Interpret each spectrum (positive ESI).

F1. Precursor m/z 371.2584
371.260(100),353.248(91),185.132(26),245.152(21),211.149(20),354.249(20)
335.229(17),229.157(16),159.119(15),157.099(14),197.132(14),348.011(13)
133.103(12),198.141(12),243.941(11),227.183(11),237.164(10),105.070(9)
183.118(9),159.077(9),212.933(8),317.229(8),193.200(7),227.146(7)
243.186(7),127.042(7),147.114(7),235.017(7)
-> The ion is C24H35O3+. (p = 1.00). Observed at 216 s.
Peak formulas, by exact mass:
  m/z 371.260 C24H35O3+ precursor
  m/z 353.248 C24H33O2+
  m/z 245.152 C16H21O2+
  m/z 237.164 C18H21+
  m/z 229.157 C16H21O+
  m/z 211.149 C16H19+
  m/z 198.141 C15H18+•
  m/z 197.132 C15H17+
  m/z 185.132 C14H17+
  m/z 105.070 C8H9+

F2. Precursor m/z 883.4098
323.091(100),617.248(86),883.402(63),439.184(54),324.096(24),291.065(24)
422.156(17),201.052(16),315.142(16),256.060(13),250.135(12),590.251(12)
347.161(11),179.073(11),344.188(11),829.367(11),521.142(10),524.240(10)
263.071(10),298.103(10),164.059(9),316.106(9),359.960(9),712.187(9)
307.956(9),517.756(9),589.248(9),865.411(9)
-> Unassigned. Observed at 218 s.

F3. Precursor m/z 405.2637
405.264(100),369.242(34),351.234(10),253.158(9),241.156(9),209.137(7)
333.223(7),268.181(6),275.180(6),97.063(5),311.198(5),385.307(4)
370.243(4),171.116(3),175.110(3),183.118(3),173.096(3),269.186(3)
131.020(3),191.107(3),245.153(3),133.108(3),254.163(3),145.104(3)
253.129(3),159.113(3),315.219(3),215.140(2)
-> C24H37O5+; most likely C24H36O5 as [M+H]+. No structure assigned. Likely class: Steroids and steroid derivatives. (p = 0.93). Observed at 245 s.
Ranked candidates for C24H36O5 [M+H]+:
  7alpha,12alpha-dihydroxy-3-oxochol-4-en-24-oate, CC(CCC(=O)O)C1CCC2C3C(O)CC4=CC(=O)CCC4(C)C3CC(O)C12C (0.45)
  6beta,12alpha-Dihydroxy-3-oxochol-4-en-24-oic Acid, CC(CCC(=O)O)C1CCC2C3CC(O)C4=CC(=O)CCC4(C)C3CC(O)C12C (0.17)
  CC(CCC(=O)O)C1CCC2C3C(O)CC4=CC(=O)CCC4(C)C3(O)CCC12C (0.05)
  CCCOCC(=O)C1(O)CCC2C3CCC4=CC(=O)CCC4(C)C3C(O)CC21C (0.03)
  other (0.30)
Peak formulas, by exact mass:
  m/z 405.264 C24H37O5+ precursor
  m/z 369.242 C24H33O3+
  m/z 351.234 C24H31O2+
  m/z 333.223 C24H29O+
  m/z 311.198 C21H27O2+
  m/z 275.180 C21H23+
  m/z 268.181 C19H24O+•
  m/z 245.153 C16H21O2+
  m/z 209.137 C9H21O5+
  m/z 191.107 C12H15O2+
  m/z 175.110 C12H15O+
  m/z 173.096 C12H13O+
  m/z 171.116 C13H15+

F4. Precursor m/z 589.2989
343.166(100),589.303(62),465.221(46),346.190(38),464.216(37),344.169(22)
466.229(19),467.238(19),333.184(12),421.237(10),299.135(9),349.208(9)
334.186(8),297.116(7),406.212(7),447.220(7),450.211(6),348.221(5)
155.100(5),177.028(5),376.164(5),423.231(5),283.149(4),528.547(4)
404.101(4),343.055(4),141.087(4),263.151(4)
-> C33H41N4O6+; most likely C33H40N4O6 as [M+H]+. No structure assigned. Likely class: Tetrapyrroles and derivatives. (p = 0.93). Observed at 245 s.
Ranked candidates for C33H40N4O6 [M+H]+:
  CC=C1C(=Cc2[nH]c(C=C3N=C(CC4NC(=O)C(CC)=C4C)C(C)=C3CCC(=O)O)c(CCC(=O)O)c2C)NC(=O)C1C (in silico) (0.12)
  other (0.88)
Peak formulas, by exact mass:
  m/z 589.303 C33H41N4O6+ precursor
  m/z 467.238 C26H33N3O5+•
  m/z 464.216 C26H30N3O5+
  m/z 423.231 C30H31O2+
  m/z 406.212 C24H28N3O3+
  m/z 376.164 C22H22N3O3+
  m/z 349.208 C14H29N4O6+
  m/z 346.190 C22H24N3O+
  m/z 333.184 C23H25O2+
  m/z 299.135 C12H19N4O5+
  m/z 283.149 C22H19+

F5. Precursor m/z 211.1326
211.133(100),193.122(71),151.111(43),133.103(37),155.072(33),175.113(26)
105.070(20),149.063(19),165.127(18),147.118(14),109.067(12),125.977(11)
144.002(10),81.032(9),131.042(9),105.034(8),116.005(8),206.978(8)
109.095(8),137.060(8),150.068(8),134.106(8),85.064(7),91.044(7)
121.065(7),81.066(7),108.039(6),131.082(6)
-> The ion is C12H19O3+. (p = 1.00). Observed at 137 s.
Ranked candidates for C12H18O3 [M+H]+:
  Jasmonic acid, CCC=CCC1C(=O)CCC1CC(=O)O (0.26)
  other (0.74)
Peak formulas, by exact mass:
  m/z 211.133 C12H19O3+ precursor
  m/z 193.122 C12H17O2+
  m/z 175.113 C12H15O+
  m/z 165.127 C11H17O+
  m/z 151.111 C10H15O+
  m/z 147.118 C11H15+
  m/z 137.060 C8H9O2+
  m/z 121.065 C8H9O+
  m/z 105.070 C8H9+
  m/z 105.034 C7H5O+
  m/z 85.064 C5H9O+

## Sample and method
Source: Homo sapiens
Acquired on: impact
Extract: ethanol-water (9:1)
Material: feces
Method: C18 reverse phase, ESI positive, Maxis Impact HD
Time: day 2
Clinical group: healthy
Project: Malawi Legume Study
Tags: Stool, metabolomics
